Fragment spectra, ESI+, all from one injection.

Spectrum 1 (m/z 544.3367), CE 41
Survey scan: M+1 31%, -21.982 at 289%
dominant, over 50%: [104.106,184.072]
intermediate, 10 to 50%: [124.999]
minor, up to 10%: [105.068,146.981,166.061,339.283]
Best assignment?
The ion is C26H52NNaO7P+. Likely class: Glycerophospholipids. Another ion of the same compound would help confirm this. RT = 9.1 min.
Annotated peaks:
  104.106 = C5H14NO+
  146.981 = C2H5NaO4P+

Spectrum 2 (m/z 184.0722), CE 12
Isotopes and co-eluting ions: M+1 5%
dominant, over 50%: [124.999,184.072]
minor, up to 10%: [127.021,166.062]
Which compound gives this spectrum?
The ion is C5H15NO4P+. May be an in-source fragment. RT = 9.1 min.
Annotated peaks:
  124.999 = C2H6O4P+ (C3H9N lost)
  166.062 = C5H13NO3P+ (H2O lost)
  184.072 = precursor

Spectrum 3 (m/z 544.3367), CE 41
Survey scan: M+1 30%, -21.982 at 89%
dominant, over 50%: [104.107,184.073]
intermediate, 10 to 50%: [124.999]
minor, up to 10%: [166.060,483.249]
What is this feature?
[M+H]+ of LPC 20:4, C28H50NO7P (rule-based lipid annotation). RT = 8.9 min.
Annotated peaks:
  104.107 = C5H14NO+
  124.999 = C2H6O4P+
  184.073 = C5H15NO4P+

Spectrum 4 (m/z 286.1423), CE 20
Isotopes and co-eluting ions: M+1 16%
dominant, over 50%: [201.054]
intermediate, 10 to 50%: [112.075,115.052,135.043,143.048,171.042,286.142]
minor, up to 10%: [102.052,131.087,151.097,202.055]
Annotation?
[M+H]+ of Piperine (C17H19NO3); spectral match. O=C(C=CC=Cc1ccc2c(c1)OCO2)N1CCCCC1. Class: Alkaloids and derivatives. RT = 9.5 min.
Annotated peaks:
  112.075 = C6H10NO+
  135.043 = C8H7O2+
  143.048 = C10H7O+
  171.042 = C11H7O2+
  201.054 = C12H9O3+ (C5H11N lost)
  286.142 = precursor

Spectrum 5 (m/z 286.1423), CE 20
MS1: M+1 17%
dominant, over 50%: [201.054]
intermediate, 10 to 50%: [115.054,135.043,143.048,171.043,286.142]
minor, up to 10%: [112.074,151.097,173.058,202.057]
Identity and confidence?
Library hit: Piperine; C17H19NO3; [M+H]+; O=C(C=CC=Cc1ccc2c(c1)OCO2)N1CCCCC1. Compound class: Alkaloids and derivatives. RT = 9.0 min.
Annotated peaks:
  115.054 = C9H7+
  135.043 = C8H7O2+
  143.048 = C10H7O+
  171.043 = C11H7O2+
  173.058 = C11H9O2+
  201.054 = C12H9O3+ (C5H11N lost)
  286.142 = precursor

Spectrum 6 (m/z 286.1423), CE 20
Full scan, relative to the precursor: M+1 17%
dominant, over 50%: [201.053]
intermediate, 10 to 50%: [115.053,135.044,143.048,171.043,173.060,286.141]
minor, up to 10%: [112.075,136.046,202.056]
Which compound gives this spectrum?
[M+H]+, C17H19NO3, O=C(C=CC=Cc1ccc2c(c1)OCO2)N1CCCCC1, Piperine [level 2]. Compound class: Alkaloids and derivatives. RT = 8.7 min.
Annotated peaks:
  112.075 = C6H10NO+
  115.053 = C9H7+
  135.044 = C8H7O2+
  143.048 = C10H7O+
  171.043 = C11H7O2+
  201.053 = C12H9O3+ (C5H11N lost)
  286.141 = precursor

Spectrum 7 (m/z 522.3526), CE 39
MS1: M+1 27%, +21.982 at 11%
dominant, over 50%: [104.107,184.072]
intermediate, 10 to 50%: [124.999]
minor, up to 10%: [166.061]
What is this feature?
[M+H]+ of LPC 18:1, C26H52NO7P (rule-based lipid annotation). RT = 9.4 min.
Annotated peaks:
  104.107 = C5H14NO+
  124.999 = C2H6O4P+
  166.061 = C5H13NO3P+
  184.072 = C5H15NO4P+

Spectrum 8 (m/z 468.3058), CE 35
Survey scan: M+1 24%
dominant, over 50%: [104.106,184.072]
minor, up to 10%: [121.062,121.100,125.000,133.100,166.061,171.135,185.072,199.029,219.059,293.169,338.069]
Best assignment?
lysophosphatidylcholine; LPC 14:0; C22H46NO7P; [M+H]+. RT = 8.7 min.
Annotated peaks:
  104.106 = C5H14NO+
  125.000 = C2H6O4P+
  133.100 = C10H13+
  166.061 = C5H13NO3P+
  184.072 = C5H15NO4P+

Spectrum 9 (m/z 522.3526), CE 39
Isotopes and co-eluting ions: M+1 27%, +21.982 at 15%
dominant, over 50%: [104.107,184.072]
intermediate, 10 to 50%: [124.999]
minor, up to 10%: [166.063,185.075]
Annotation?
Level 3: LPC 18:1 | C26H52NO7P | [M+H]+. RT = 9.6 min.
Annotated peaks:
  104.107 = C5H14NO+
  124.999 = C2H6O4P+
  184.072 = C5H15NO4P+

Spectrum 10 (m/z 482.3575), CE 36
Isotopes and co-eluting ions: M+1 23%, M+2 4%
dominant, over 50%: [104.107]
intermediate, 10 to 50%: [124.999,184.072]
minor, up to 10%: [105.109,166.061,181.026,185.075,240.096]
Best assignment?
Lipid LPC O-16:0 (C24H52NO6P, [M+H]+), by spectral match. The spectrum does not separate it from PC O-16:0. Compound class: ether lysophosphatidylcholine. RT = 9.5 min.
Annotated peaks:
  104.107 = C5H14NO+
  124.999 = C2H6O4P+
  181.026 = C5H10O5P+
  184.072 = C5H15NO4P+

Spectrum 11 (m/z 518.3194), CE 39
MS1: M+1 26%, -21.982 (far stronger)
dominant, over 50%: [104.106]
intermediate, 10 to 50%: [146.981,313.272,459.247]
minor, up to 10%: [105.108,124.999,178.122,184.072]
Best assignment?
Lipid LPC 16:0 (C24H50NO7P, [M+Na]+), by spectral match. (lysophosphatidylcholine). RT = 8.8 min.
Annotated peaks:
  104.106 = C5H14NO+
  146.981 = C2H5NaO4P+
  313.272 = C19H37O3+

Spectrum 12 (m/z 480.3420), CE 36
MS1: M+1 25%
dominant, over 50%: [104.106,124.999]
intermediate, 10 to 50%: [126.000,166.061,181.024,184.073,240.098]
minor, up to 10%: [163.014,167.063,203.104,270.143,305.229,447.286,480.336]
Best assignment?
Tentative: LPC O-16:1 (C24H50NO6P, [M+H]+). Class: ether lysophosphatidylcholine. RT = 9.4 min.
Annotated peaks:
  104.106 = C5H14NO+
  124.999 = C2H6O4P+
  166.061 = C5H13NO3P+
  184.073 = C5H15NO4P+
  240.098 = C8H19NO5P+

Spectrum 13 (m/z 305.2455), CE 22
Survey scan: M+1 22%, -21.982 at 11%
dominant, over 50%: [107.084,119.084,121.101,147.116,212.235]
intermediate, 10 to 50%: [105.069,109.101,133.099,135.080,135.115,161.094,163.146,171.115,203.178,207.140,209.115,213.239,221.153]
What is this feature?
The ion is C20H33O2+. RT = 9.3 min.
Annotated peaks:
  105.069 = C8H9+
  107.084 = C8H11+
  109.101 = C8H13+
  119.084 = C9H11+
  121.101 = C9H13+
  135.080 = C9H11O+
  135.115 = C10H15+
  147.116 = C11H15+
  163.146 = C12H19+
  203.178 = C15H23+
  221.153 = C14H21O2+ (C6H12 lost)

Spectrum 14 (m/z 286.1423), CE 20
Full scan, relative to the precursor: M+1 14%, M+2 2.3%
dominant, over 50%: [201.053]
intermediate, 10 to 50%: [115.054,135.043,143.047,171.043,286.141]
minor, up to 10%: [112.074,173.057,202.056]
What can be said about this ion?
Neutral formula C17H19NO3 ([M+H]+); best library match Piperine, SMILES O=C(C=CC=Cc1ccc2c(c1)OCO2)N1CCCCC1. Regioisomers cannot be ruled out by MS2. Belongs to Alkaloids and derivatives. RT = 8.8 min.
Annotated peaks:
  112.074 = C6H10NO+
  115.054 = C9H7+
  135.043 = C8H7O2+
  143.047 = C10H7O+
  171.043 = C11H7O2+
  201.053 = C12H9O3+ (C5H11N lost)
  286.141 = precursor

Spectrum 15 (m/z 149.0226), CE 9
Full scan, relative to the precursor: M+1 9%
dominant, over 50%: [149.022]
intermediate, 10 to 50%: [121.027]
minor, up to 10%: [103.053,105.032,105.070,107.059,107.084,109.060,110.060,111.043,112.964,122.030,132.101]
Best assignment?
The ion is C8H5O3+. Likely class: Benzofurans. RT = 9.5 min.
Annotated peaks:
  105.032 = C7H5O+ (CO2 lost)
  121.027 = C7H5O2+ (CO lost)
  149.022 = precursor

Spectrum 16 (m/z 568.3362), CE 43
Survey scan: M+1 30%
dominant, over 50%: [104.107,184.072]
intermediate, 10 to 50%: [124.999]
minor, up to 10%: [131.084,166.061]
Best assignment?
[M+H]+ of LPC 22:6, C30H50NO7P (rule-based lipid annotation). RT = 8.8 min.
Annotated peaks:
  104.107 = C5H14NO+
  124.999 = C2H6O4P+
  131.084 = C10H11+
  166.061 = C5H13NO3P+
  184.072 = C5H15NO4P+

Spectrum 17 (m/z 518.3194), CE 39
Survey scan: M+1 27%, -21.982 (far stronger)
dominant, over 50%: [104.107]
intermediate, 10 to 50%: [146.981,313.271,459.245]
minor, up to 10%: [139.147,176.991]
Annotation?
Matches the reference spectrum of LPC 16:0: C24H50NO7P, ion [M+Na]+. (lysophosphatidylcholine). RT = 9.2 min.
Annotated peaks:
  104.107 = C5H14NO+
  146.981 = C2H5NaO4P+
  313.271 = C19H37O3+
  459.245 = C21H41NaO7P+ (C3H9N lost)

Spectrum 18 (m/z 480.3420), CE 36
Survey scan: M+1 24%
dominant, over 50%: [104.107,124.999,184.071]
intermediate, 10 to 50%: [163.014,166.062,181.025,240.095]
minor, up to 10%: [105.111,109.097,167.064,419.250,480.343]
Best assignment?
Likely formula C24H50NO6P ([M+H]+, ion C24H51NO6P+). Likely class: Glycerophospholipids. RT = 9.2 min.
Annotated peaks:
  104.107 = C5H14NO+
  124.999 = C2H6O4P+
  163.014 = C5H8O4P+
  166.062 = C5H13NO3P+
  181.025 = C5H10O5P+

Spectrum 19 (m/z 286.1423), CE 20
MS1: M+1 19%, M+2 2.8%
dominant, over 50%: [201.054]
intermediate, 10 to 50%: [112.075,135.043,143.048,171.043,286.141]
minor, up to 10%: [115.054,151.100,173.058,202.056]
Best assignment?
Putatively Piperine (C17H19NO3, [M+H]+): O=C(C=CC=Cc1ccc2c(c1)OCO2)N1CCCCC1 Isomers are not excluded. (Alkaloids and derivatives). RT = 9.4 min.
Annotated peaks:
  112.075 = C6H10NO+
  115.054 = C9H7+
  135.043 = C8H7O2+
  143.048 = C10H7O+
  171.043 = C11H7O2+
  173.058 = C11H9O2+
  201.054 = C12H9O3+ (C5H11N lost)
  286.141 = precursor

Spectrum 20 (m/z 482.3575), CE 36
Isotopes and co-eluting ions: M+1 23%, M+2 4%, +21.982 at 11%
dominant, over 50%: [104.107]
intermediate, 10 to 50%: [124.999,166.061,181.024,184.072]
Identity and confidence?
Lipid LPC O-16:0 (C24H52NO6P, [M+H]+), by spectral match. Alternative with the same formula: PC O-16:0. Belongs to ether lysophosphatidylcholine. RT = 9.3 min.
Annotated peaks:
  104.107 = C5H14NO+
  124.999 = C2H6O4P+
  184.072 = C5H15NO4P+

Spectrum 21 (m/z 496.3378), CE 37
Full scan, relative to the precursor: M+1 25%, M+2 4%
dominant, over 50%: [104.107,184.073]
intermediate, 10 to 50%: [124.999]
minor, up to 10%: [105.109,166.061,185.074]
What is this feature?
[M+H]+ of LPC 16:0, C24H50NO7P (rule-based lipid annotation). RT = 9.6 min.
Annotated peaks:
  104.107 = C5H14NO+
  124.999 = C2H6O4P+
  166.061 = C5H13NO3P+

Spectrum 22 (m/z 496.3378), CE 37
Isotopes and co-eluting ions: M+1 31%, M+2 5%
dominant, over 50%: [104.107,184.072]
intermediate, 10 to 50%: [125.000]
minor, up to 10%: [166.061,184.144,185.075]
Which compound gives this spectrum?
Lipid: LPC 16:0 (C24H50NO7P, [M+H]+). RT = 8.8 min.
Annotated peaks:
  104.107 = C5H14NO+
  125.000 = C2H6O4P+
  166.061 = C5H13NO3P+
  184.072 = C5H15NO4P+

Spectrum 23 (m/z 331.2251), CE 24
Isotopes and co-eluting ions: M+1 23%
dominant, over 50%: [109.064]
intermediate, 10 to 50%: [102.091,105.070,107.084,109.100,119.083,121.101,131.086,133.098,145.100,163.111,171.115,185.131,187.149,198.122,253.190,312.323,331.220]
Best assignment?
Likely formula C21H30O3 ([M+H]+, ion C21H31O3+). RT = 9.0 min.
Candidates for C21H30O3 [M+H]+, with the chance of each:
  testosterone acetate, CC(=O)OC1CCC2C3CCC4=CC(=O)CCC4(C)C3CCC12C 0.44
  Trestolone acetate, CC(=O)OC1CCC2C3C(C)CC4=CC(=O)CCC4C3CCC12C 0.11
  CC(=O)OC1(C)CCC2C3CCC4=CC(=O)CCC4C3CCC21C 0.07
  CC1CC2C3CCC4=CC(=O)CCC4C3CCC2(C)C1C(=O)CO 0.06
  CC(=O)OC1C(C)CC2C3CCC4=CC(=O)CCC4C3CCC21C 0.05
  not listed 0.27
Annotated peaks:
  105.070 = C8H9+
  107.084 = C8H11+
  109.064 = C7H9O+
  109.100 = C8H13+
  121.101 = C9H13+
  145.100 = C11H13+
  163.111 = C11H15O+
  171.115 = C13H15+
  185.131 = C14H17+

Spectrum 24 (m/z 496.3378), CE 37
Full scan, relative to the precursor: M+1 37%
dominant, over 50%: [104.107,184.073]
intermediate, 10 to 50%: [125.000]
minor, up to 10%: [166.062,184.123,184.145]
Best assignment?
Level 3: LPC 16:0 | C24H50NO7P | [M+H]+. The spectrum gives chain length, not branching or attachment site. RT = 8.9 min.
Annotated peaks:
  104.107 = C5H14NO+
  125.000 = C2H6O4P+
  166.062 = C5H13NO3P+
  184.073 = C5H15NO4P+

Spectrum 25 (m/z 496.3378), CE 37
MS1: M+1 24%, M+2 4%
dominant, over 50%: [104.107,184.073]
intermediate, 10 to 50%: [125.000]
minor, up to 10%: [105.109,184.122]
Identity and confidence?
lysophosphatidylcholine; LPC 16:0; C24H50NO7P; [M+H]+. RT = 9.4 min.
Annotated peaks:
  104.107 = C5H14NO+
  125.000 = C2H6O4P+
  184.073 = C5H15NO4P+

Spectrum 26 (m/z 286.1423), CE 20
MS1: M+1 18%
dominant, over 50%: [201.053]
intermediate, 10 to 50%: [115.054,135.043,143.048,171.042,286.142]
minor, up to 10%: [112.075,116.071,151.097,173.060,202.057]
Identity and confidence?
Neutral formula C17H19NO3 ([M+H]+); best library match Piperine, SMILES O=C(C=CC=Cc1ccc2c(c1)OCO2)N1CCCCC1. Class: Alkaloids and derivatives. RT = 9.2 min.
Annotated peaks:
  112.075 = C6H10NO+
  115.054 = C9H7+
  135.043 = C8H7O2+
  143.048 = C10H7O+
  171.042 = C11H7O2+
  201.053 = C12H9O3+ (C5H11N lost)
  286.142 = precursor

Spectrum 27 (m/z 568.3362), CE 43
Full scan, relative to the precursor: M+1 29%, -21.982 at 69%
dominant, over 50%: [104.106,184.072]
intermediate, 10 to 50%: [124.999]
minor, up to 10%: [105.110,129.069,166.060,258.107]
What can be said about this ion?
LPC 22:6, C30H50NO7P, [M+H]+; lysophosphatidylcholine by its class-specific fragments. The chain is known only by its carbons and double bonds. RT = 8.9 min.
Annotated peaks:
  104.106 = C5H14NO+
  124.999 = C2H6O4P+
  184.072 = C5H15NO4P+

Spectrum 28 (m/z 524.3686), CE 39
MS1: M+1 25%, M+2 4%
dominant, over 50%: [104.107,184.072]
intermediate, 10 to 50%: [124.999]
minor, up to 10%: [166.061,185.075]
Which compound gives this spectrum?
[M+H]+ of LPC 18:0, C26H54NO7P (rule-based lipid annotation). RT = 9.4 min.
Annotated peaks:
  104.107 = C5H14NO+
  124.999 = C2H6O4P+
  166.061 = C5H13NO3P+
  184.072 = C5H15NO4P+

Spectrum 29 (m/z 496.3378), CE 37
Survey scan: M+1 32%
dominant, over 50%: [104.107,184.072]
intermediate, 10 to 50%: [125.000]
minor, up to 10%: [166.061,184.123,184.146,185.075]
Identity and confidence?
Fragments are those of a lysophosphatidylcholine. Mass fits LPC 16:0, C24H50NO7P, as [M+H]+. The spectrum gives chain length, not branching or attachment site. RT = 9.2 min.
Annotated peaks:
  104.107 = C5H14NO+
  125.000 = C2H6O4P+
  166.061 = C5H13NO3P+
  184.072 = C5H15NO4P+

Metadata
Sample origin: Homo sapiens
Instrument: Agilent 6550 QTOF
Clinical group: unexplained infertility
Method: RPLC positive mode
Material: follicular fluid
Sample: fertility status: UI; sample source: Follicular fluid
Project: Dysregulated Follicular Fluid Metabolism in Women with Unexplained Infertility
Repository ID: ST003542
